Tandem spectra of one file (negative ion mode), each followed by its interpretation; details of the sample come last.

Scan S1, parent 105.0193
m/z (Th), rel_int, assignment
59.014, 20, C2H3O2-
72.993, 64, C2HO3-
73.996, 2, 
75.009, 23, C2H3O3-
105.019, 100, C3H5O4- (precursor)
Interpretation: Composition C3H5O4-; not identified further. Energy setting: 27.5.

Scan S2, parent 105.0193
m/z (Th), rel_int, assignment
59.014, 22, C2H3O2-
72.993, 66, C2HO3-
75.009, 21, C2H3O3-
105.019, 100, C3H5O4- (precursor)
Interpretation: Composition C3H5O4-; not identified further. Energy setting: 27.5.

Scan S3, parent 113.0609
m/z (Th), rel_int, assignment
55.019, 5, C3H3O-
57.034, 33, C3H5O-
68.996, 73, 
69.035, 19, C4H5O-
71.014, 7, C3H3O2-
72.009, 6, 
72.993, 3, 
83.014, 5, C4H3O2-
84.022, 12, 
85.029, 100, C4H5O2-
86.025, 3, 
86.033, 3, 
95.014, 5, 
113.061, 30, C6H9O2- (precursor)
Interpretation: Likely formula C6H10O2 ([M-H]-, ion C6H9O2-). Energy setting: 27.5.
Ranked candidates for C6H10O2 [M-H]-: Ethyl methacrylate, C=C(C)C(=O)OCC: 0.44; Ethyl crotonate, CC=CC(=O)OCC: 0.10; 2-Hexenoic acid, CCCC=CC(=O)O: 0.09; 3-ethoxy-2-methylprop-2-enal, CCOC=C(C)C=O: 0.07; something else: 0.30

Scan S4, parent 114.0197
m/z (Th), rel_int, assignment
59.014, 5, C2H3O2-
70.030, 100, C3H4NO-
71.014, 18, C3H3O2-
71.050, 9, 
72.009, 5, C2H2NO2-
85.029, 2, 
86.033, 4, 
97.931, 2, 
114.020, 13, C4H4NO3- (precursor)
Interpretation: Likely formula C4H5NO3 ([M-H]-, ion C4H4NO3-). Energy setting: 27.5.
Ranked candidates for C4H5NO3 [M-H]-: Maleamic acid, NC(=O)C=CC(=O)O: 0.32; 4-oxoazetidine-2-carboxylic acid, O=C1CC(C(=O)O)N1: 0.07; 3-formamidoprop-2-enoic acid, O=CNC=CC(=O)O: 0.05; something else: 0.56

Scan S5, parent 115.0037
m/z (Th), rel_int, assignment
59.014, 11, C2H3O2-
71.014, 100, C3H3O2-
87.009, 8, C3H3O3-
115.003, 15, C4H3O4- (precursor)
Interpretation: Likely formula C4H4O4 ([M-H]-, ion C4H3O4-). Energy setting: 27.5.
Ranked candidates for C4H4O4 [M-H]-: Fumaric acid, O=C(O)C=CC(=O)O: 0.31; 3-hydroxy-4-oxobut-2-enoic acid, O=CC(O)=CC(=O)O: 0.11; something else: 0.58

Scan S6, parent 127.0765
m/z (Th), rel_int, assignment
59.014, 13, C2H3O2-
109.065, 7, C7H9O-
127.076, 100, C7H11O2- (precursor)
Interpretation: Likely formula C7H12O2 ([M-H]-, ion C7H11O2-). Energy setting: 27.5.

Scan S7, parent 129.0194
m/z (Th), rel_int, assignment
55.019, 15, C3H3O-
57.034, 45, C3H5O-
62.976, 6, 
67.019, 100, C4H3O-
68.998, 22, C3HO2-
70.940, 16, 
71.014, 23, C3H3O2-
72.993, 9, C2HO3-
73.029, 11, C3H5O2-
83.014, 12, C4H3O2-
85.029, 14, C4H5O2-
88.040, 13, 
100.868, 6, 
129.019, 24, C5H5O4- (precursor)
Interpretation: Composition C5H5O4-; not identified further. Energy setting: 27.5.

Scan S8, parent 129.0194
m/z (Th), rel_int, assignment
55.019, 12, C3H3O-
57.035, 56, C3H5O-
58.030, 9, 
67.019, 100, C4H3O-
68.998, 5, C3HO2-
71.014, 6, C3H3O2-
83.014, 10, C4H3O2-
85.029, 18, C4H5O2-
88.040, 12, 
129.019, 22, C5H5O4- (precursor)
Interpretation: Composition C5H5O4-; not identified further. Energy setting: 27.5.

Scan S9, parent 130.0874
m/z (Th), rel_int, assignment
53.062, 1, 
57.034, 1, C3H5O-
69.935, 3, 
70.918, 1, 
71.014, 2, C3H3O2-
73.029, 6, C3H5O2-
84.082, 1, C5H10N-
87.045, 2, C4H7O2-
88.040, 3, C3H6NO2-
93.908, 1, 
114.020, 1, 
125.039, 1, 
130.087, 100, C6H12NO2- (precursor)
Interpretation: Composition C6H12NO2-; not identified further. Energy setting: 27.5.

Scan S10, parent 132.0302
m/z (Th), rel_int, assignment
71.014, 22, C3H3O2-
72.009, 2, 
88.040, 100, C3H6NO2-
114.019, 6, C4H4NO3-
115.004, 32, C4H3O4-
132.030, 28, C4H6NO4- (precursor)
Interpretation: Aspartic acid, NC(CC(=O)O)C(=O)O; C4H7NO4, [M-H]-. No standard was run. Class: Carboxylic acids and derivatives. Energy setting: 27.5.
Ranked candidates for C4H7NO4 [M-H]-: Aspartic acid, NC(CC(=O)O)C(=O)O: 0.97; something else: 0.03

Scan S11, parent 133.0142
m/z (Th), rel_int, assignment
71.014, 70, C3H3O2-
72.017, 2, 
72.993, 17, C2HO3-
87.009, 3, C3H3O3-
89.024, 7, C3H5O3-
115.004, 100, C4H3O4-
116.007, 2, 
133.014, 29, C4H5O5- (precursor)
Interpretation: [M-H]-, C4H6O5, O=C(O)CC(O)C(=O)O, Malic acid [level 2]. Compound class: Hydroxy acids and derivatives. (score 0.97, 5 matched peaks). Energy setting: 27.5.

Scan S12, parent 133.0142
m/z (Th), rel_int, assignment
71.014, 69, C3H3O2-
72.993, 18, C2HO3-
89.025, 9, C3H5O3-
115.004, 100, C4H3O4-
116.007, 3, 
133.014, 31, C4H5O5- (precursor)
Interpretation: Composition C4H5O5-; not identified further. Energy setting: 27.5.

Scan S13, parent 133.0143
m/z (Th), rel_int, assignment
71.014, 64, C3H3O2-
72.993, 16, C2HO3-
87.009, 3, C3H3O3-
89.025, 8, C3H5O3-
92.025, 4, 
107.036, 16, 
115.004, 100, C4H3O4-
116.007, 2, 
133.014, 28, C4H5O5- (precursor)
Interpretation: Malic acid, C4H6O5, [M-H]-, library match (level 2). SMILES C(O)(CC(=O)O)C(=O)O Regioisomers cannot be ruled out by MS2. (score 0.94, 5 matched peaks). Energy setting: 27.5.

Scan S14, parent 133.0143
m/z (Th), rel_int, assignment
71.014, 54, C3H3O2-
72.993, 11, C2HO3-
89.024, 8, C3H5O3-
115.004, 100, C4H3O4-
116.007, 2, 
133.014, 27, C4H5O5- (precursor)
Interpretation: Composition C4H5O5-; not identified further. Class: Hydroxy acids and derivatives. Energy setting: 27.5.

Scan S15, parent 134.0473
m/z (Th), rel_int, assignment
65.015, 1, 
75.009, 1, 
92.025, 6, C4H2N3-
107.036, 25, C4H3N4-
108.040, 1, 
116.007, 1, 
134.047, 100, C5H4N5- (precursor)
Interpretation: Composition C5H4N5-; not identified further. Energy setting: 27.5.

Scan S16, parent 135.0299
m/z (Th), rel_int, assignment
59.014, 9, C2H3O2- acetate or sugar cross-ring ion
71.014, 4, C3H3O2-
72.993, 15, C2HO3-
75.009, 100, C2H3O3-
87.009, 6, C3H3O3-
89.024, 8, C3H5O3-
117.019, 3, C4H5O4-
135.030, 35, C4H7O5- (precursor)
Interpretation: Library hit: Threonic acid; C4H8O5; [M-H]-; O=C(O)C(O)C(O)CO. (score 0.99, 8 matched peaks). Energy setting: 27.5.

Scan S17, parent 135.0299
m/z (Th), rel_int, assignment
59.014, 9, C2H3O2- acetate or sugar cross-ring ion
71.014, 4, C3H3O2-
72.993, 15, C2HO3-
75.009, 100, C2H3O3-
87.009, 6, C3H3O3-
89.024, 8, C3H5O3-
117.019, 3, C4H5O4-
135.030, 35, C4H7O5- (precursor)
Interpretation: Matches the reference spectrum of Threonic acid. Formula C4H8O5, ion [M-H]-, structure O=C(O)C(O)C(O)CO. Belongs to Organic oxygen compounds / Organooxygen compounds. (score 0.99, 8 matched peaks). Energy setting: 27.5.

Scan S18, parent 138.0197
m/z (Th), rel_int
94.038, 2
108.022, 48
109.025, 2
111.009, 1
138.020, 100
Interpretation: Ion C6H4NO3-; neutral C6H5NO3, RDBE 5; structure open. Energy setting: 27.5.

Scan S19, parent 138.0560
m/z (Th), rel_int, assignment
66.035, 1, 
94.038, 3, 
108.022, 2, 
111.009, 2, 
123.033, 47, C6H5NO2-•
124.036, 2, 
138.056, 100, C7H8NO2- (precursor)
Interpretation: Likely formula C7H9NO2 ([M-H]-, ion C7H8NO2-). Energy setting: 27.5.

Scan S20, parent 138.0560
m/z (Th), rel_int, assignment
55.019, 1, 
66.035, 2, 
83.014, 1, 
93.034, 2, 
94.038, 6, 
95.050, 1, 
108.022, 3, 
111.009, 4, 
123.033, 46, C6H5NO2-•
124.036, 2, 
138.056, 100, C7H8NO2- (precursor)
Interpretation: Likely formula C7H9NO2 ([M-H]-, ion C7H8NO2-). Energy setting: 27.5.

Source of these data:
Organism listed for the study: Erythrina variegata
Acquired on: Q Exactive
Title: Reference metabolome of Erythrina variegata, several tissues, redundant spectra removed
